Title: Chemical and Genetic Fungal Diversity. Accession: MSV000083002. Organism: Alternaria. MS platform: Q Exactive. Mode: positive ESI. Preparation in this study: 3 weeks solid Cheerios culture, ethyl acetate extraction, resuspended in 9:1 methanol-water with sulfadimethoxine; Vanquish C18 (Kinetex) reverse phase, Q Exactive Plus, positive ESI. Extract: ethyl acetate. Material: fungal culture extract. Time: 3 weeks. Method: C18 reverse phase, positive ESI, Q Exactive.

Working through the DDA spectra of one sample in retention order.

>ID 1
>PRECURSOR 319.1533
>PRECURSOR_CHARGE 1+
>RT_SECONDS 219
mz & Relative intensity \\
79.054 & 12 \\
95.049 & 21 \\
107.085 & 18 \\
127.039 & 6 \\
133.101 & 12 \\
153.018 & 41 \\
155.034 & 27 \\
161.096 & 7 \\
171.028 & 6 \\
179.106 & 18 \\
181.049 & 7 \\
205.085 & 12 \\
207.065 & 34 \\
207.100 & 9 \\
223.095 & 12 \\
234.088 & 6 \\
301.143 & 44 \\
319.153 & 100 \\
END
Composition C18H23O5+; not identified further.
Peaks:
319.153 C18H23O5+ precursor
301.143 C18H21O4+
234.088 C13H14O4+•
223.095 C12H15O4+
207.100 C12H15O3+
207.065 C11H11O4+
205.085 C12H13O3+
181.049 C9H9O4+
179.106 C11H15O2+
171.028 C7H7O5+
161.096 C11H13O+
155.034 C7H7O4+
153.018 C7H5O4+
133.101 C10H13+
127.039 C6H7O3+
107.085 C8H11+
95.049 C6H7O+
79.054 C6H7+

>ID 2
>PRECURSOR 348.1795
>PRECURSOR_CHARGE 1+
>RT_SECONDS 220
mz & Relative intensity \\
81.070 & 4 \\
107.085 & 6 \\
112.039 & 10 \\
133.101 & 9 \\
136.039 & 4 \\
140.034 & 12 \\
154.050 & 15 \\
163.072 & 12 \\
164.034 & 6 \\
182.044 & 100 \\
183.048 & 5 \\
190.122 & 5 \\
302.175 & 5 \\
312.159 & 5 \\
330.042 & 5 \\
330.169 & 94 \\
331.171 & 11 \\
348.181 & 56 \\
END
C19H26NO5+; most likely C19H25NO5 as [M+H]+. No structure assigned.
Peaks:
348.181 C19H26NO5+ precursor
330.169 C19H24NO4+
312.159 C19H22NO3+
302.175 C18H24NO3+
190.122 C12H16NO+
182.044 C8H8NO4+
164.034 C8H6NO3+
154.050 C7H8NO3+
140.034 C6H6NO3+
136.039 C7H6NO2+
133.101 C10H13+
112.039 C5H6NO2+
107.085 C8H11+
81.070 C6H9+

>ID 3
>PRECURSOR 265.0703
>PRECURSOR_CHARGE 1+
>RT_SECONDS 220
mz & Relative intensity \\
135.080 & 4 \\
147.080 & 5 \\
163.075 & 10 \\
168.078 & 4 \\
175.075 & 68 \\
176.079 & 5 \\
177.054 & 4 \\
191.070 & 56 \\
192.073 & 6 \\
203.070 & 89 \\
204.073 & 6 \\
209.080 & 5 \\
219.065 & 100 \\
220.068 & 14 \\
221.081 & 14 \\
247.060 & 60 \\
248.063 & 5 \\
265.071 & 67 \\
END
C13H13O6+; most likely C13H12O6 as [M+H]+. No structure assigned.
Peaks:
265.071 C13H13O6+ precursor
247.060 C13H11O5+
221.081 C12H13O4+
219.065 C12H11O4+
209.080 C11H13O4+
203.070 C12H11O3+
191.070 C11H11O3+
175.075 C11H11O2+
163.075 C10H11O2+
147.080 C10H11O+
Chance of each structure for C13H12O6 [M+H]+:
COc1cc(O)c2c(c1)C1OC(=O)CC1(C)OC2=O: 0.26
not listed: 0.74

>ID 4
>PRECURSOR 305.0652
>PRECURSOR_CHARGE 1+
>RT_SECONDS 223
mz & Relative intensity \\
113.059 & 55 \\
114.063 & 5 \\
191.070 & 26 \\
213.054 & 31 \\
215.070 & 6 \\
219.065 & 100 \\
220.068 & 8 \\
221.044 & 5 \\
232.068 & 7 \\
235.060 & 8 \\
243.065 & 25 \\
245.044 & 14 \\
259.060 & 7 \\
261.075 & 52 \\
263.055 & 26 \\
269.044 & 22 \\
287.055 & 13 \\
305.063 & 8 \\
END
Composition C15H13O7+; not identified further.
Peaks:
305.063 C15H13O7+ precursor
287.055 C15H11O6+
269.044 C15H9O5+
263.055 C13H11O6+
261.075 C14H13O5+
259.060 C14H11O5+
245.044 C13H9O5+
243.065 C14H11O4+
235.060 C12H11O5+
221.044 C11H9O5+
219.065 C12H11O4+
215.070 C13H11O3+
213.054 C13H9O3+
191.070 C11H11O3+

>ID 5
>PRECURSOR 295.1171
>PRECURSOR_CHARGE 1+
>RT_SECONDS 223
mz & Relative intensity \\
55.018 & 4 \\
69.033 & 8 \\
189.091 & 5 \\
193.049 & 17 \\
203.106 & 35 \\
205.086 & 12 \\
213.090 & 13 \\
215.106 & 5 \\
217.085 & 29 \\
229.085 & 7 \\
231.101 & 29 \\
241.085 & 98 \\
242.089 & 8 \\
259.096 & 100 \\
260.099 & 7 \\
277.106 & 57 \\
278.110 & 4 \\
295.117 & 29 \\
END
C15H19O6+; most likely C15H18O6 as [M+H]+. No structure assigned.
Peaks:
295.117 C15H19O6+ precursor
277.106 C15H17O5+
259.096 C15H15O4+
241.085 C15H13O3+
231.101 C14H15O3+
229.085 C14H13O3+
217.085 C13H13O3+
215.106 C14H15O2+
213.090 C14H13O2+
205.086 C12H13O3+
203.106 C13H15O2+
193.049 C10H9O4+
189.091 C12H13O2+
69.033 C4H5O+
Chance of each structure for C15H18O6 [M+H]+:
COc1cc(O)c2c(c1)C1CC(O)C(O)CC1(C)OC2=O: 0.29
Scytalol A, COc1cc(O)c2c(c1)C(O)C1CC(C)(O)OCC1C2=O: 0.03
not listed: 0.68

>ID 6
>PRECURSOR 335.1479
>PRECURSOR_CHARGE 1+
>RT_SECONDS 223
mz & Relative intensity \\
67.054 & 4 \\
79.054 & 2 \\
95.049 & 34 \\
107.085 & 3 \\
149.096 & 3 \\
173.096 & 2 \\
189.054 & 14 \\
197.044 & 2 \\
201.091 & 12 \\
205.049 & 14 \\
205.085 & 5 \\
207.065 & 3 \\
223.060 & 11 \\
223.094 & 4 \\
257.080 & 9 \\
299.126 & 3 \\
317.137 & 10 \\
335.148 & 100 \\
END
Composition C18H23O6+; not identified further.
Peaks:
335.148 C18H23O6+ precursor
317.137 C18H21O5+
299.126 C18H19O4+
257.080 C15H13O4+
223.060 C11H11O5+
207.065 C11H11O4+
205.085 C12H13O3+
205.049 C11H9O4+
201.091 C13H13O2+
197.044 C9H9O5+
189.054 C11H9O3+
173.096 C12H13O+
149.096 C10H13O+
107.085 C8H11+
95.049 C6H7O+
79.054 C6H7+
67.054 C5H7+

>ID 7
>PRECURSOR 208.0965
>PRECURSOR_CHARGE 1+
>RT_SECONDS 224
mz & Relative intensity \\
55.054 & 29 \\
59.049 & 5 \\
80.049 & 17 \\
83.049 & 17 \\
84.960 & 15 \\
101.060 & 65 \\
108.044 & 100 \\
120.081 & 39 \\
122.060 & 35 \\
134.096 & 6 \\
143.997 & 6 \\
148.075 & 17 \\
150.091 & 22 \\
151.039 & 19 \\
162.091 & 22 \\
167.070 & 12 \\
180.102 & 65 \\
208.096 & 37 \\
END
Composition C11H14NO3+; not identified further.
Peaks:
208.096 C11H14NO3+ precursor
180.102 C10H14NO2+
167.070 C9H11O3+
162.091 C10H12NO+
151.039 C8H7O3+
150.091 C9H12NO+
148.075 C9H10NO+
134.096 C9H12N+
122.060 C7H8NO+
120.081 C8H10N+
108.044 C6H6NO+
101.060 C5H9O2+
83.049 C5H7O+
80.049 C5H6N+
59.049 C3H7O+
55.054 C4H7+
Chance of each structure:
5-[2-formyl-5-(hydroxymethyl)pyrrol-1-yl]pentanoic acid, O=Cc1ccc(CO)n1CCCCC(=O)O as [M+H-H2O]+ (in silico): 0.06
CC(C)C1C(=O)OCc2ccc(C=O)n21 as [M+H]+: 0.06
CC(CC(=O)O)Cn1c(C=O)ccc1CO as [M+H-H2O]+ (in silico): 0.03
not listed: 0.85

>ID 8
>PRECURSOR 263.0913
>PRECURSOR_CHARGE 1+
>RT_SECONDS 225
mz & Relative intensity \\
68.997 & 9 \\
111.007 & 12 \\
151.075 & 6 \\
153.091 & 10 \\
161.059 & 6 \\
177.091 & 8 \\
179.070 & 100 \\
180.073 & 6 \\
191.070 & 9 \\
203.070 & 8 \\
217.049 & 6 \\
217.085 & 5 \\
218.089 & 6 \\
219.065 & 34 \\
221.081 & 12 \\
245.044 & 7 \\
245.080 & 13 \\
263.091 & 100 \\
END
Ion formula probably C14H15O5+.
Peaks:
263.091 C14H15O5+ precursor
245.080 C14H13O4+
221.081 C12H13O4+
219.065 C12H11O4+
217.085 C13H13O3+
217.049 C12H9O4+
203.070 C12H11O3+
191.070 C11H11O3+
179.070 C10H11O3+
177.091 C11H13O2+
161.059 C10H9O2+
151.075 C9H11O2+
111.007 C5H3O3+
68.997 C3HO2+
